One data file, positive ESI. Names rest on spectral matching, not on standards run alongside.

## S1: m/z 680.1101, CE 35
High: m/z 138.0555 [C7H8NO2+] 276.1088 186.0767 [C8H12NO4+] 168.0662 [C8H10NO3+]
Mid: m/z 144.0661 [C6H10NO3+] 126.0555 [C6H8NO2+]
Low: m/z 98.0605 [C5H8NO+]
-> Composition C20H32N3O19P2+; not identified further. Retention 6.0 min.

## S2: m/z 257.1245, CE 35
High: m/z 110.0718 [C5H8N3+]
Mid: m/z 239.1147 [C10H15N4O3+ (loss of H2O)] 83.0608 [C4H7N2+] 93.0450 [C5H5N2+] 156.0769 [C6H10N3O2+]
Low: m/z 257.1251 [C10H17N4O4+ precursor]
-> Likely formula C10H16N4O4 ([M+H]+, ion C10H17N4O4+). Class: Carboxylic acids and derivatives. Retention 6.1 min.
Possible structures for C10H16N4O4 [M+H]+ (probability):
0.42 Histidylthreonine, CC(O)C(NC(=O)C(N)Cc1c[nH]cn1)C(=O)O
0.07 Thr-His, CC(O)C(N)C(=O)NC(Cc1cnc[nH]1)C(=O)O
0.51 other

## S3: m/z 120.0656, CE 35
High: m/z 74.0605 [C3H8NO+ (loss of CH2O2)] 56.0499 [C3H6N+ (loss of CH2O2 + H2O)]
Mid: m/z 102.0555 [C4H8NO2+ (loss of H2O)] 57.0339 [C3H5O+ (loss of CH5NO2)] 120.0662 [C4H10NO3+ precursor]
-> Likely formula C4H9NO3 ([M+H]+, ion C4H10NO3+). Retention 6.1 min.
Possible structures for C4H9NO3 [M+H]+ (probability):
0.16 threonine, CC(O)C(N)C(=O)O
0.84 other

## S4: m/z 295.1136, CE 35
High: m/z 84.0448 [C4H6NO+] 148.0611 [C5H10NO4+] 130.0504 [C5H8NO3+] 102.0554 [C4H8NO2+]
Mid: m/z 174.8873 92.8567 116.0563 76.9956 52.9042
-> Composition C10H19N2O8+; not identified further. Retention 6.1 min.

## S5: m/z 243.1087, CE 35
High: m/z 110.0718 [C5H8N3+]
Mid: m/z 225.0990 [C9H13N4O3+ (loss of H2O)] 93.0452 [C5H5N2+] 83.0609 [C4H7N2+] 156.0773 [C6H10N3O2+ (loss of C3H5NO2)]
Low: m/z 243.1097 [C9H15N4O4+ precursor]
-> Composition C9H15N4O4+; not identified further. Class: Carboxylic acids and derivatives. Retention 6.1 min.

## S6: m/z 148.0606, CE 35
High: m/z 84.0450 [C4H6NO+ (loss of CH2O2 + H2O)]
Mid: m/z 102.0555 [C4H8NO2+ (loss of CH2O2)] 130.0504 [C5H8NO3+ (loss of H2O)]
-> C5H9NO4, seen as [M+H]+. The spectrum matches glutamic acid, OC(=O)CCC(N)C(=O)O (MSI level 2). Retention 6.1 min.

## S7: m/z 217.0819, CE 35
High: m/z 70.0656 [C4H8N+] 84.0448 [C4H6NO+] 106.0504 [C3H8NO3+] 60.0448 [C2H6NO+]
Mid: m/z 88.0395 [C3H6NO2+] 116.0708 [C5H10NO2+] 56.0496 [C3H6N+] 126.0554 [C6H8NO2+ (loss of C2H5NO3)] 158.0817 [C7H12NO3+ (loss of CHNO2)] 171.0769 [C7H11N2O3+ (loss of CH2O2)] 199.0723 [C8H11N2O4+ (loss of H2O)]
Low: m/z 217.0829 [C8H13N2O5+ precursor] 74.9891 197.8286
-> Composition C8H13N2O5+; not identified further. Retention 6.2 min.

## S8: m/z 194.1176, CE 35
High: m/z 135.0446 [C8H7O2+ (loss of C3H9N)] 194.1181 [C11H16NO2+ precursor] 107.0496 [C7H7O+ (loss of C4H9NO)]
Mid: m/z 58.0655 [C3H8N+] 59.0493 [C3H7O+] 102.0552 [C4H8NO2+ (loss of C7H8)]
Low: m/z 60.0527 171.1900 90.0554 51.9572
-> Likely formula C11H16NO2 ([M]+, ion C11H16NO2+). Retention 6.2 min.
Possible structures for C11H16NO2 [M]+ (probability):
0.56 (4-carboxyphenyl)methyl-trimethylazanium, C[N+](C)(C)Cc1ccc(C(=O)O)cc1
0.06 (3-carboxyphenyl)methyl-trimethylazanium, C[N+](C)(C)Cc1cccc(C(=O)O)c1
0.38 other

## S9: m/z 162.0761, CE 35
High: m/z 103.0395 [C4H7O3+ (loss of C2H5NO)] 60.0812 [C3H10N+] 98.0605 [C5H8NO+ (loss of CH2O2 + H2O)] 85.0289 [C4H5O2+ (loss of C2H7NO2)] 102.0919
Mid: m/z 116.0711 [C5H10NO2+ (loss of CH2O2)] 70.0656 [C4H8N+ (loss of C2H4O4)] 55.0182 [C3H3O+] 144.0661 [C6H10NO3+ (loss of H2O)] 56.0499 [C3H6N+] 57.0338 [C3H5O+] 58.0655 [C3H8N+] 59.0732 162.0770 [C6H12NO4+ precursor]
-> Composition C6H12NO4+; not identified further. Retention 6.2 min.
Possible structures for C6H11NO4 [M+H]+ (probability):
0.05 3-aminoadipic acid, NC(CCC(=O)O)CC(=O)O
0.04 Aminoadipate, NC(CCCC(=O)O)C(=O)O
0.04 6-amino-4-hydroxy-6-oxohexanoic acid, NC(=O)CC(O)CCC(=O)O
0.87 other

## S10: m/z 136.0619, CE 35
High: m/z 136.0623 [C5H6N5+ precursor] 119.0358 [C5H3N4+ (loss of NH3)]
Mid: m/z 94.0404 [C4H4N3+ (loss of CH2N2)]
Low: m/z 102.8508 58.0015 100.1073
-> Composition C5H6N5+; not identified further. May be an in-source fragment. Retention 6.2 min.

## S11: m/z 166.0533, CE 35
High: m/z 74.0241 [C2H4NO2+ (loss of C3H8OS)] 56.0498 [C3H6N+]
Mid: m/z 120.0813 75.0267 102.0554 [C4H8NO2+ from *CCC(N)C(=O)O] 149.0271 [C5H9O3S+ (loss of NH3)] 103.0545
Low: m/z 74.0602 [C3H8NO+ (loss of C2H4O2S)] 166.0541 [C5H12NO3S+ precursor]
-> Methionine sulfoxide, C5H11NO3S, [M+H]+, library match (level 2). SMILES CS(=O)CCC(N)C(=O)O Stereochemistry is not determined. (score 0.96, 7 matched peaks). Retention 6.3 min.

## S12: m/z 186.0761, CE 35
High: m/z 138.0555 [C7H8NO2+ (loss of CH4O2)] 96.0448 [C5H6NO+ (loss of C3H6O3)] 144.0657 [C6H10NO3+ (loss of C2H2O)]
Mid: m/z 126.0553 [C6H8NO2+ (loss of C2H4O2)] 98.0604 [C5H8NO+ (loss of C3H4O3)] 150.0091 149.9986 81.0339 [C5H5O+] 84.0447 [C4H6NO+] 89.0614 85.1219 75.9040 149.9790 88.9942
-> Composition C8H12NO4+; not identified further. Retention 6.3 min.

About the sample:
Source: Vibrio cholerae
Instrument: Thermo Fusion Orbitrap
Run details: strain: N16961 background; method: hilic pos; material: bacterial cells; factor: mutanat; sample source: Bacterial origin
Project: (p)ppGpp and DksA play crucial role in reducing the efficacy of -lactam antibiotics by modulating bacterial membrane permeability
